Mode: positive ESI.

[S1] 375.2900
343.264(100) = C23H35O2+ (loss of CH4O)
325.253(13) = C23H33O+ (loss of CH6O2)
159.117(12) = C12H15+
165.128(11) = C11H17O+
133.102(10) = C10H13+
95.086(10) = C7H11+
147.117(10) = C11H15+
191.143(9) = C13H19O+
93.070(9) = C7H9+
81.070(7) = C6H9+
107.086(7) = C8H11+
121.101(7) = C9H13+
119.086(6) = C9H11+
123.081(6) = C8H11O+
161.133(6) = C12H17+
135.081(5) = C9H11O+
177.127(5) = C12H17O+
163.148(5) = C12H19+
137.133(5) = C10H17+
179.143(5) = C12H19O+
105.070(4) = C8H9+
149.096(4) = C10H13O+
109.101(4) = C8H13+
Identity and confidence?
Composition C24H39O3+; not identified further. Eluted at 11.3 min.

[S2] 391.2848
89.060(100)
391.285(37) = C24H39O4+ (precursor)
133.086(34)
85.101(18) = C6H13+
195.123(17)
177.128(10) = C12H17O+
359.259(7) = C23H35O3+ (loss of CH4O)
107.070(6) = C4H11O3+
151.097(6) = C6H15O4+
135.081(6) = C9H11O+
177.112(6)
81.070(4) = C6H9+
What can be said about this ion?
Composition C24H39O4+; not identified further. Eluted at 11.3 min.

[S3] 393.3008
361.274(100) = C23H37O3+ (loss of CH4O)
177.128(30) = C12H17O+
135.081(24) = C9H11O+
133.101(18) = C10H13+
87.081(16) = C5H11O+
151.112(16) = C10H15O+
107.086(14) = C8H11+
81.070(12) = C6H9+
93.070(10) = C7H9+
123.081(8) = C8H11O+
121.101(7) = C9H13+
91.054(7) = C7H7+
147.117(7) = C11H15+
191.143(7) = C13H19O+
209.154(6) = C13H21O2+
109.101(6) = C8H13+
109.065(6) = C7H9O+
165.128(6) = C11H17O+
179.143(6) = C12H19O+
95.086(6) = C7H11+
215.164(6) = C12H23O3+
105.070(6) = C8H9+
123.117(6) = C9H15+
165.091(5) = C10H13O2+
329.248(5) = C22H33O2+ (loss of C2H8O2)
101.096(5) = C6H13O+
149.133(5) = C11H17+
149.096(5) = C10H13O+
135.117(5) = C10H15+
119.086(5) = C9H11+
305.211(5) = C19H29O3+ (loss of C5H12O)
181.159(5) = C12H21O+
183.138(4) = C11H19O2+
97.065(4) = C6H9O+
307.227(4) = C19H31O3+ (loss of C5H10O)
Annotation?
Composition C24H41O4+; not identified further. Eluted at 11.4 min.

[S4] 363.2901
331.264(100) = C22H35O2+ (loss of CH4O)
149.024(42)
303.268(22) = C21H35O+ (loss of C2H4O2)
95.086(12) = C7H11+
121.101(12) = C9H13+
81.070(11) = C6H9+
119.086(9) = C9H11+
133.101(9) = C10H13+
135.117(9) = C10H15+
109.101(8) = C8H13+
107.086(7) = C8H11+
191.144(7) = C13H19O+
203.180(6) = C15H23+
93.070(6) = C7H9+
175.148(5) = C13H19+
Which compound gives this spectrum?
Composition C23H39O3+; not identified further. Eluted at 11.4 min.

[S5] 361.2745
361.276(100) = C23H37O3+ (precursor)
177.128(46) = C12H17O+
135.081(41) = C9H11O+
329.248(14) = C22H33O2+ (loss of CH4O)
191.143(8) = C13H19O+
81.070(7) = C6H9+
95.086(6) = C7H11+
109.065(5) = C7H9O+
121.101(5) = C9H13+
133.101(5) = C10H13+
119.086(5) = C9H11+
149.096(5) = C10H13O+
93.070(5) = C7H9+
305.212(4) = C19H29O3+ (loss of C4H8)
107.086(4) = C8H11+
123.080(4) = C8H11O+
105.070(4) = C8H9+
173.133(4) = C13H17+
163.112(3) = C11H15O+
145.101(3) = C11H13+
97.065(3) = C6H9O+
149.133(3) = C11H17+
301.253(3) = C21H33O+ (loss of C2H4O2)
159.117(3) = C12H15+
109.101(3) = C8H13+
157.100(3) = C12H13+
161.133(2) = C12H17+
91.054(2) = C7H7+
187.148(2) = C14H19+
83.086(2) = C6H11+
What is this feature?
Composition C23H37O3+; not identified further. Class: Fatty Acyls. Co-elutes with S3, which gives this ion as a fragment: possibly formed in the source. Eluted at 11.4 min.

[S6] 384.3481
338.342(100) = C22H44NO+ (loss of CH2O2)
321.315(28) = C22H41O+ (loss of CH5NO2)
97.101(27) = C7H13+
114.092(26) = C6H12NO+
83.086(25) = C6H11+
95.086(23) = C7H11+
303.305(23) = C22H39+ (loss of CH7NO3)
81.070(18) = C6H9+
135.117(13) = C10H15+
107.086(12) = C8H11+
149.133(11) = C11H17+
121.101(10) = C9H13+
111.117(10) = C8H15+
109.101(10) = C8H13+
111.081(9) = C7H11O+
97.065(9) = C6H9O+
100.076(8) = C5H10NO+
163.148(4) = C12H19+
125.096(4) = C8H13O+
128.107(4) = C7H14NO+
Which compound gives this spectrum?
Ion C23H46NO3+, likely [M+H]+ of C23H45NO3; structure open. Eluted at 11.5 min.

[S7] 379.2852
263.201(100) = C17H27O2+
193.123(11) = C12H17O2+
85.065(10) = C5H9O+
347.259(9) = C22H35O3+ (loss of CH4O)
379.284(8) = C23H39O4+ (precursor)
135.117(6) = C10H15+
231.159(4) = C12H23O4+
153.128(4) = C10H17O+
Which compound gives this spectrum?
Composition C23H39O4+; not identified further. Eluted at 11.5 min.

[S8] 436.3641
117.055(100) = C5H9O3+
223.118(18) = C9H19O6+
89.060(14)
85.101(7) = C6H13+
163.097(6) = C7H15O4+
87.044(5) = C4H7O2+
Best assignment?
Ion C23H50NO6+, likely [M+NH4]+ of C23H46O6; structure open. Eluted at 11.6 min.
Chance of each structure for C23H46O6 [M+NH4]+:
  CCCCCCCCCCCCCCOCCOCCOCCOCC(=O)OC (in silico): 0.20
  none of these: 0.80

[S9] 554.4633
89.060(100)
133.086(55)
85.101(17) = C6H13+
177.113(15)
537.437(9) = C29H61O8+ (loss of NH3)
327.200(9)
97.101(7) = C7H13+
83.086(7) = C6H11+
111.117(6) = C8H15+
299.295(5) = C19H39O2+
117.091(4) = C6H13O2+
What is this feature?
Ion C29H64NO8+, likely [M+NH4]+ of C29H60O8; structure open. Class: Organooxygen compounds. Eluted at 11.6 min.
Chance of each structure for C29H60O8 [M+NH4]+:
  CCCCCCCCCCCCCCCOCCOCCOCCOCCOCCOCCOCCO: 0.48
  none of these: 0.52

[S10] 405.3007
289.216(100) = C19H29O2+
373.275(19) = C24H37O3+ (loss of CH4O)
85.065(16) = C5H9O+
191.107(15) = C12H15O2+
259.191(11) = C14H27O4+
405.300(9) = C25H41O4+ (precursor)
163.148(9) = C12H19+
203.143(8) = C14H19O+
81.070(8) = C6H9+
95.086(5) = C7H11+
177.128(5) = C12H17O+
173.133(4) = C13H17+
181.159(4) = C12H21O+
What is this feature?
Composition C25H41O4+; not identified further. Eluted at 11.6 min.

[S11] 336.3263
95.086(100) = C7H11+
81.070(94) = C6H9+
319.300(68) = C22H39O+ (loss of NH3)
109.101(67) = C8H13+
83.086(64) = C6H11+
301.289(53) = C22H37+ (loss of H2O + NH3)
97.101(45) = C7H13+
121.101(38) = C9H13+
123.117(36) = C9H15+
135.117(33) = C10H15+
336.326(32) = C22H42NO+ (precursor)
133.101(29) = C10H13+
147.117(27) = C11H15+
161.133(22) = C12H17+
93.070(21) = C7H9+
119.086(21) = C9H11+
107.086(19) = C8H11+
114.092(19) = C6H12NO+
111.117(18) = C8H15+
175.148(17) = C13H19+
100.076(15) = C5H10NO+
137.133(14) = C10H17+
97.065(14) = C6H9O+
111.081(12) = C7H11O+
128.107(11) = C7H14NO+
79.054(11) = C6H7+
105.070(11) = C8H9+
91.054(11) = C7H7+
137.096(11) = C9H13O+
149.133(10) = C11H17+
163.148(10) = C12H19+
151.148(9) = C11H19+
139.112(8) = C9H15O+
86.060(8) = C4H8NO+
85.101(6) = C6H13+
179.180(5) = C13H23+
Which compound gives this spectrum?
Ion C22H42NO+, likely [M+H]+ of C22H41NO; structure open. Eluted at 11.7 min.

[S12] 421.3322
389.306(100) = C25H41O3+ (loss of CH4O)
177.128(19) = C12H17O+
135.081(17) = C9H11O+
107.086(10) = C8H11+
81.070(7) = C6H9+
95.086(7) = C7H11+
93.070(6) = C7H9+
209.154(6) = C13H21O2+
191.143(5) = C13H19O+
175.149(5) = C13H19+
101.096(5) = C6H13O+
121.101(5) = C9H13+
109.101(4) = C8H13+
123.081(4) = C8H11O+
149.132(4) = C11H17+
Which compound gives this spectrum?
Composition C26H45O4+; not identified further. Eluted at 11.8 min.

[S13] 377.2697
97.065(100) = C6H9O+
345.244(90) = C22H33O3+ (loss of CH4O)
147.117(35) = C11H15+
81.070(32) = C6H9+
121.101(31) = C9H13+
327.231(28)
95.086(25) = C7H11+
317.248(23) = C21H33O2+ (loss of C2H4O2)
133.101(21) = C10H13+
165.128(21) = C11H17O+
119.086(20) = C9H11+
107.086(20) = C8H11+
93.070(20) = C7H9+
179.144(19) = C12H19O+
123.081(18) = C8H11O+
139.112(17) = C9H15O+
275.200(15) = C18H27O2+
105.070(14) = C8H9+
359.259(14) = C23H35O3+ (loss of H2O)
137.060(14) = C8H9O2+
151.112(13) = C10H15O+
137.133(12) = C10H17+
109.102(12) = C8H13+
161.133(11) = C12H17+
79.055(7) = C6H7+
123.117(7) = C9H15+
177.128(7) = C12H17O+
299.238(7) = C21H31O+ (loss of C2H6O3)
135.081(7) = C9H11O+
163.113(7) = C11H15O+
193.123(6) = C12H17O2+
145.102(6) = C11H13+
249.185(6) = C16H25O2+
203.143(6) = C14H19O+
159.118(6) = C12H15+
189.128(6) = C13H17O+
Best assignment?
Ion formula probably C23H37O4+. Eluted at 11.8 min.

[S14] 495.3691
363.290(100) = C23H39O3+
303.268(54) = C21H35O+
445.332(36) = C28H45O4+ (loss of CH6O2)
399.326(34) = C27H43O2+ (loss of C2H8O4)
477.357(33) = C29H49O5+ (loss of H2O)
385.311(32) = C26H41O2+
361.274(26) = C23H37O3+
427.322(24) = C28H43O3+ (loss of CH8O3)
417.336(21) = C27H45O3+ (loss of C2H6O3)
367.300(19) = C26H39O+
157.086(18) = C8H13O3+
95.086(16) = C7H11+
81.070(15) = C6H9+
285.258(15) = C21H33+
325.290(13)
395.294(12) = C27H39O2+
109.101(11) = C8H13+
133.101(10) = C10H13+
107.085(10) = C8H11+
413.305(9) = C27H41O3+ (loss of C2H10O3)
403.321(9) = C26H43O3+ (loss of C3H8O3)
259.243(8)
159.081(8) = C11H11O+
145.102(8) = C11H13+
345.279(8) = C23H37O2+
193.195(8) = C14H25+
353.285(7)
143.071(7) = C7H11O3+
409.310(7) = C28H41O2+ (loss of CH10O4)
83.086(7) = C6H11+
149.133(7) = C11H17+
173.133(7) = C13H17+
119.085(7) = C9H11+
463.341(7) = C28H47O5+ (loss of CH4O)
123.117(6) = C9H15+
121.101(6) = C9H13+
Best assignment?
Composition C29H51O6+; not identified further. Eluted at 11.9 min.

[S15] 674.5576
309.242(100) = C19H33O3+
277.216(92) = C18H29O2+
295.227(76) = C18H31O3+
95.086(25) = C7H11+
81.070(23) = C6H9+
327.254(21) = C19H35O4+
121.101(19) = C9H13+
165.128(18) = C11H17O+
113.096(18) = C7H13O+
139.112(16) = C9H15O+
109.101(16) = C8H13+
217.144(15) = C11H21O4+
85.101(15) = C6H13+
97.101(14) = C7H13+
133.101(14) = C10H13+
93.070(14) = C7H9+
99.081(13) = C6H11O+
125.097(13) = C8H13O+
197.154(8) = C12H21O2+
119.086(8) = C9H11+
151.112(8) = C10H15O+
299.259(8) = C18H35O3+
161.133(7) = C12H17+
107.086(7) = C8H11+
263.238(7) = C18H31O+
371.164(7)
83.086(7) = C6H11+
281.247(7) = C18H33O2+
245.226(6) = C18H29+
447.348(6)
183.138(6) = C11H19O2+
157.123(6) = C9H17O2+
131.086(6) = C10H11+
193.124(6)
185.118(6) = C10H17O3+
291.230(6)
Best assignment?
Composition C38H76NO8+; not identified further. Eluted at 12.1 min.

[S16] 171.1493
171.149(100) = C9H19N2O+ (precursor)
89.071(68) = C3H9N2O+ (loss of C6H10)
83.086(10) = C6H11+ (loss of C3H8N2O)
Identity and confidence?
Ion C9H19N2O+, likely [M+H]+ of C9H18N2O; structure open. Eluted at 12.2 min.
Chance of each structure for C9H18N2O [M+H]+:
  2-amino-N-cyclohexylpropanamide, CC(N)C(=O)NC1CCCCC1: 0.08
  2-(methylamino)-N-(1-methylcyclopentyl)acetamide, CNCC(=O)NC1(C)CCCC1: 0.04
  1-Cyclohexyl-3-ethylurea, CCNC(=O)NC1CCCCC1: 0.04
  none of these: 0.84

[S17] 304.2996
304.300(100) = C21H38N+ (precursor)
80.050(15) = C5H6N+
91.054(2) = C7H7+
212.237(1) = C14H30N+ (loss of C7H8)
113.060(1)
127.112(1)
Which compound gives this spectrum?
Cetylpyridinium, CCCCCCCCCCCCCCCC[n+]1ccccc1 or a close isomer (C21H38N, [M]+). Class: Pyridines and derivatives. Eluted at 12.2 min.
Chance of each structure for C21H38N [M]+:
  Cetylpyridinium, CCCCCCCCCCCCCCCC[n+]1ccccc1: 0.95
  none of these: 0.05

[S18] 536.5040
262.253(100) = C18H32N+
280.263(75) = C18H34NO+
94.065(19) = C6H8N+
250.253(8) = C17H32N+
95.086(8) = C7H11+
81.070(8) = C6H9+
518.492(7)
91.054(6) = C7H7+
79.054(5) = C6H7+
119.085(5) = C9H11+
93.070(5) = C7H9+
109.101(4) = C8H13+
Identity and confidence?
Ion C34H66NO3+, likely [M+H]+ of C34H65NO3; structure open. Eluted at 13.1 min.

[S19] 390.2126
373.186(100) = C18H29O8+ (loss of NH3)
187.097(81) = C9H15O4+
111.044(33) = C6H7O2+
129.055(17) = C6H9O3+
169.086(15) = C9H13O3+
101.060(11) = C5H9O2+
227.128(9) = C12H19O4+
83.049(8) = C5H7O+
245.138(7) = C12H21O5+
147.065(4) = C6H11O4+
What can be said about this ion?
Composition C18H32NO8+; not identified further. Class: Carboxylic acids and derivatives. Eluted at 13.2 min.

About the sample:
Source given for the study: environmental samples
Instrument: Q Exactive
Study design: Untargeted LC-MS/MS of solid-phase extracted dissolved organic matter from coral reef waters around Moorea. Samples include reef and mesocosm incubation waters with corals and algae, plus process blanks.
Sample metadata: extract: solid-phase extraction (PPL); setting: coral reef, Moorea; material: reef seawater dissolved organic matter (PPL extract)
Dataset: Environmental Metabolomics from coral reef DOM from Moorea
